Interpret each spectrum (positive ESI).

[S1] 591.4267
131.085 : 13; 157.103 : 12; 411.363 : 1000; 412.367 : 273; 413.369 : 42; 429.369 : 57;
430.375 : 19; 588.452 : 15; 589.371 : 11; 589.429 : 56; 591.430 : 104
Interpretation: Likely formula C35H58O7 ([M+H]+, ion C35H59O7+). Confidence 0.95. Eluted at 7.1 min.
Peak formulas, by exact mass: 411.363 C29H47O+; 591.430 C35H59O7+ (precursor)
Candidates for C35H58O7 [M+H]+, with the chance of each: CCC(CCC(C)C1CCC2C3C(=O)C=C4CC(OC5OC(CO)C(O)C(O)C5O)CCC4(C)C3CCC12C)C(C)C, p=0.47; not listed, p=0.53

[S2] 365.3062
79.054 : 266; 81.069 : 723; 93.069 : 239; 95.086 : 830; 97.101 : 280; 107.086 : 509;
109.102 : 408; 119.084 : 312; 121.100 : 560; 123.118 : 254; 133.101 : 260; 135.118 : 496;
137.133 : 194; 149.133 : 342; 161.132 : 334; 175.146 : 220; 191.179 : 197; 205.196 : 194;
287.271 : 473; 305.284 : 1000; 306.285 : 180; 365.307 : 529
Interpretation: The ion is C23H41O3+. Confidence 1.00. Eluted at 7.2 min.
Peak formulas, by exact mass: 79.054 C6H7+; 81.069 C6H9+; 93.069 C7H9+; 95.086 C7H11+; 97.101 C7H13+; 107.086 C8H11+; 109.102 C8H13+; 121.100 C9H13+; 123.118 C9H15+; 133.101 C10H13+; 137.133 C10H17+; 149.133 C11H17+; 191.179 C14H23+; 205.196 C15H25+; 305.284 C21H37O+ loss of C2H4O2; 365.307 C23H41O3+ (precursor)

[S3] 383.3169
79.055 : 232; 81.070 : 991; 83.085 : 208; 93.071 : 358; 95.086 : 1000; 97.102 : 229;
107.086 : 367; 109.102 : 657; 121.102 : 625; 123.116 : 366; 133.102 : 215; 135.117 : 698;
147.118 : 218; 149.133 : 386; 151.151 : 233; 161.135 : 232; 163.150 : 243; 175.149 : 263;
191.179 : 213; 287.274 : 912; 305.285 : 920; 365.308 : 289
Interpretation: Likely formula C23H42O4 ([M+H]+, ion C23H43O4+). Likely class: Fatty Acyls. Confidence 0.93. Eluted at 7.2 min.
Peak formulas, by exact mass: 79.055 C6H7+; 81.070 C6H9+; 83.085 C6H11+; 93.071 C7H9+; 95.086 C7H11+; 97.102 C7H13+; 107.086 C8H11+; 109.102 C8H13+; 121.102 C9H13+; 123.116 C9H15+; 135.117 C10H15+; 149.133 C11H17+; 175.149 C13H19+; 191.179 C14H23+; 287.274 C21H35+ loss of C2H8O4; 305.285 C21H37O+ loss of C2H6O3
Candidates for C23H42O4 [M+H]+, with the chance of each: 2,4-dihydroxyhenicosa-12,15-dienyl acetate, CCCCCC=CCC=CCCCCCCCC(O)CC(O)COC(C)=O, p=0.37; not listed, p=0.63

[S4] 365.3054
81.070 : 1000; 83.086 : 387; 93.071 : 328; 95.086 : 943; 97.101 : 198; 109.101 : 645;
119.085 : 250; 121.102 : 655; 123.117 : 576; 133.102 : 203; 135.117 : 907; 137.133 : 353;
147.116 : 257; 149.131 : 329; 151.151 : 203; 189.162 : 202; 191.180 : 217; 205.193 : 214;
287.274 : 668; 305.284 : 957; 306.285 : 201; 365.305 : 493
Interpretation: The ion is C23H41O3+. Confidence 1.00. Eluted at 7.2 min.
Peak formulas, by exact mass: 81.070 C6H9+; 83.086 C6H11+; 95.086 C7H11+; 97.101 C7H13+; 109.101 C8H13+; 119.085 C9H11+; 121.102 C9H13+; 123.117 C9H15+; 133.102 C10H13+; 135.117 C10H15+; 137.133 C10H17+; 147.116 C11H15+; 191.180 C14H23+; 287.274 C21H35+ loss of C2H6O3; 305.284 C21H37O+ loss of C2H4O2; 365.305 C23H41O3+ (precursor)

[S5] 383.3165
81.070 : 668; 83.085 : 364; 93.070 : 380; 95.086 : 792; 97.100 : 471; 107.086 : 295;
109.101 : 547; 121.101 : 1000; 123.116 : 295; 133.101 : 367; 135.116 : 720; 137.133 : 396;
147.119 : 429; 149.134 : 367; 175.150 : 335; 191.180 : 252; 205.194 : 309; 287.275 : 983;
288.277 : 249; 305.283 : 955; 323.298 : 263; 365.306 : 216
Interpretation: Likely formula C23H42O4 ([M+H]+, ion C23H43O4+). Likely class: Fatty Acyls. Confidence 0.93. Eluted at 7.2 min.
Peak formulas, by exact mass: 81.070 C6H9+; 83.085 C6H11+; 93.070 C7H9+; 95.086 C7H11+; 107.086 C8H11+; 109.101 C8H13+; 121.101 C9H13+; 123.116 C9H15+; 133.101 C10H13+; 135.116 C10H15+; 137.133 C10H17+; 191.180 C14H23+; 205.194 C15H25+; 287.275 C21H35+ loss of C2H8O4; 305.283 C21H37O+ loss of C2H6O3; 365.306 C23H41O3+ loss of H2O
Candidates for C23H42O4 [M+H]+, with the chance of each: 2,4-dihydroxyhenicosa-12,15-dienyl acetate, CCCCCC=CCC=CCCCCCCCC(O)CC(O)COC(C)=O, p=0.37; not listed, p=0.63

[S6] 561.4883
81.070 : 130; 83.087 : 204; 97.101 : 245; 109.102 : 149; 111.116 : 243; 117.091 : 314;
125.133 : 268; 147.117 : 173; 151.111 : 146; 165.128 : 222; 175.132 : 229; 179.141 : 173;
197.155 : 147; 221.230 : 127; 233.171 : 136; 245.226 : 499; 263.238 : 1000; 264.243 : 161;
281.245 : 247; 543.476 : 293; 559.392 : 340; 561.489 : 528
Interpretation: The ion is C36H65O4+. Likely class: Fatty Acyls. Confidence 1.00. Eluted at 7.2 min.
Peak formulas, by exact mass: 81.070 C6H9+; 83.087 C6H11+; 97.101 C7H13+; 111.116 C8H15+; 117.091 C6H13O2+; 125.133 C9H17+; 147.117 C11H15+; 151.111 C10H15O+; 165.128 C11H17O+; 175.132 C9H19O3+; 245.226 C18H29+; 263.238 C18H31O+; 561.489 C36H65O4+ (precursor)

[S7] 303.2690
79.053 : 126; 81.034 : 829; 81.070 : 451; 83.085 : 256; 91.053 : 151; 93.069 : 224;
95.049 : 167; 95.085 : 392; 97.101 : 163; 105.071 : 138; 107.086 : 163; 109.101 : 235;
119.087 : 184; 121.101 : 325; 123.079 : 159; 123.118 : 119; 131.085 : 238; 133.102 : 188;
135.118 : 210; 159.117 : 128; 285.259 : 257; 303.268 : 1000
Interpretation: The ion is C21H35O+. Confidence 1.00. Eluted at 7.2 min.
Peak formulas, by exact mass: 79.053 C6H7+; 81.034 C5H5O+; 81.070 C6H9+; 83.085 C6H11+; 91.053 C7H7+; 93.069 C7H9+; 95.049 C6H7O+; 95.085 C7H11+; 97.101 C7H13+; 107.086 C8H11+; 109.101 C8H13+; 119.087 C9H11+; 121.101 C9H13+; 123.118 C9H15+; 131.085 C10H11+; 133.102 C10H13+; 135.118 C10H15+; 159.117 C12H15+; 285.259 C21H33+ loss of H2O; 303.268 C21H35O+ (precursor)
Candidates for C21H34O [M+H]+, with the chance of each: 2-[(8Z,11Z)-heptadeca-8,11-dienyl]furan, CCCCCC=CCC=CCCCCCCCc1ccco1, p=0.11; not listed, p=0.89

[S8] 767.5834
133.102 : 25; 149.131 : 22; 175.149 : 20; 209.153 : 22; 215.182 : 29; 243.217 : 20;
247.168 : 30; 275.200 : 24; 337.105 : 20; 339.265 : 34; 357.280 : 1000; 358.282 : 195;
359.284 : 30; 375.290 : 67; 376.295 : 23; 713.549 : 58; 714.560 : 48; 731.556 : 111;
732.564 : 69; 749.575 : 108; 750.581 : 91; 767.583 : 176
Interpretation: [M+H]+ of C48H78O7: CC(CCC(=O)O)C1CCC2C3C(O)CC4CC(OC(=O)CCC(C)C5CCC6C7CCC8CC(O)CCC8(C)C7CC(O)C56C)CCC4(C)C3CCC12C, or an isomer much like it. Confidence 0.94. Eluted at 8.1 min.
Peak formulas, by exact mass: 357.280 C24H37O2+; 375.290 C24H39O3+; 713.549 C48H73O4+ loss of 3 H2O; 749.575 C48H77O6+ loss of H2O; 767.583 C48H79O7+ (precursor)
Candidates for C48H78O7 [M+H]+, with the chance of each: CC(CCC(=O)OC1CCC2(C)C(CCC3C2CC(O)C2(C)C(C(C)CCC(=O)O)CCC32)C1)C1CCC2C3CCC4CC(O)CCC4(C)C3CC(O)C12C, p=0.07; CC(CCC(=O)OC1CCC2(C)C(C1)CC(O)C1C2CCC2(C)C(C(C)CCC(=O)O)CCC12)C1CCC2C3C(O)CC4CC(O)CCC4(C)C3CCC12C, p=0.07; CC(CCC(=O)O)C1CCC2C3C(O)CC4CC(OC(=O)CCC(C)C5CCC6C7CCC8CC(O)CCC8(C)C7CC(O)C56C)CCC4(C)C3CCC12C, p=0.03; not listed, p=0.83

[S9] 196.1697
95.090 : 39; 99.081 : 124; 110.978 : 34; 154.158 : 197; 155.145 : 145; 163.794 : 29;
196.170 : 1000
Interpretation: The ion is C12H22NO+. Confidence 0.96. Eluted at 11.0 min.
Peak formulas, by exact mass: 99.081 C6H11O+ loss of C6H11N; 154.158 C10H20N+ loss of C2H2O; 196.170 C12H22NO+ (precursor)

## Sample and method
Organism or sample type: Homo sapiens
Mass spectrometer: maXis
Material: feces
Study: Danone fermentation study
